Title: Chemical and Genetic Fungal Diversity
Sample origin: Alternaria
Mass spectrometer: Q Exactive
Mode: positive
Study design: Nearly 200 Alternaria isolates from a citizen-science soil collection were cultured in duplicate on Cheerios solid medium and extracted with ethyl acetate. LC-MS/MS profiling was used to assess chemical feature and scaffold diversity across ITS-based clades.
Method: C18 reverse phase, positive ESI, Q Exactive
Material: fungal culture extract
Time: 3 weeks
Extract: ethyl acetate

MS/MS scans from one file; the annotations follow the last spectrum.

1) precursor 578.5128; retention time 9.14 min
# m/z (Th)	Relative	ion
57.0700	29	C4H9+
67.0542	32	C5H7+
69.0698	35	C5H9+
81.0697	47	C6H9+
83.0853	34	C6H11+
95.0853	61	C7H11+
97.1008	22	C7H13+
109.1009	32	C8H13+
121.1009	32
135.1165	25	C10H15+
250.2522	21	C17H32N+
268.2628	24	C17H34NO+
518.4931	20	C34H64NO2+ loss of C2H4O2
530.4912	32	C35H64NO2+ loss of CH4O2
542.4917	100	C36H64NO2+ loss of 2 H2O
543.4949	20
560.5026	61	C36H66NO3+ loss of H2O
578.5145	23	C36H68NO4+ (precursor)
2) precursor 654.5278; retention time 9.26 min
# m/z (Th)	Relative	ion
69.0698	10	C5H9+
81.0697	15	C6H9+
83.0853	10	C6H11+
88.0390	9	C3H6NO2+
95.0853	18	C7H11+
109.1009	12	C8H13+
238.2521	59	C16H32N+
264.2674	10	C18H34N+
284.2575	38	C17H34NO2+
310.2729	32	C19H36NO2+
354.2625	15	C20H36NO4+
530.4917	44	C35H64NO2+
531.4949	10
548.5023	79	C35H66NO3+
549.5054	17
562.4805	11	C35H64NO4+ loss of C3H8O3
576.4966	100	C36H66NO4+ loss of C2H6O3
577.5001	23
3) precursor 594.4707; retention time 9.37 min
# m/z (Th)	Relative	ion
67.0542	57	C5H7+
69.0698	21	C5H9+
81.0697	95	C6H9+
83.0853	19	C6H11+
95.0853	100	C7H11+
97.1010	16	C7H13+
109.1009	43	C8H13+
113.0957	20	C7H13O+
114.0546	17
121.1009	18
123.1165	24	C9H15+
135.1163	18	C10H15+
137.1322	18	C10H17+
194.1171	30	C11H16NO2+
271.2260	63	C16H31O3+
279.2310	53	C18H31O2+
299.2207	51	C17H31O4+
311.2935	61	C20H39O2+
4) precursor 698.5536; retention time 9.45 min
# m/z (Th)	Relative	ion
69.0698	6	C5H9+
81.0697	10	C6H9+
83.0853	6	C6H11+
95.0854	11	C7H11+
109.1010	7	C8H13+
121.1009	7
250.2523	10	C17H32N+
268.2628	30	C17H34NO+
292.2626	9	C19H34NO+
338.2680	14	C20H36NO3+
514.4970	35	C35H64NO+
515.5000	7
532.5079	21	C35H66NO2+
560.5020	100	C36H66NO3+
561.5050	23
592.5285	7	C37H70NO4+
620.5226	18	C38H70NO5+ loss of C2H6O3
680.5434	9	C40H74NO7+ loss of H2O
5) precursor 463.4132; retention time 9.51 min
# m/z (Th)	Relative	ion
57.0700	78	C4H9+
67.0542	61	C5H7+
71.0854	52	C5H11+
81.0697	71	C6H9+
93.0696	84	C7H9+
95.0853	54	C7H11+
105.0697	40	C8H9+
107.0852	49	C8H11+
119.0852	53	C9H11+
121.1008	60
133.1008	64	C10H13+
147.1164	51	C11H15+
161.1321	41	C12H17+
175.1476	46	C13H19+
217.1945	100	C16H25+
241.1944	57	C18H25+
259.2049	92
277.2154	74	C18H29O2+

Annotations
1 (578.5128): Ion formula C36H68NO4+; adduct and structure open.
2 (654.5278): Ion C38H72NO7+, likely [M+H]+ of C38H71NO7; structure open.
3 (594.4707): Level 4: C35H64NO6+.
4 (698.5536): Ion C40H76NO8+, likely [M+H]+ of C40H75NO8; structure open. Likely class: Carboxylic acids and derivatives.
5 (463.4132): Best ion formula, uncertain: C30H55O3+.
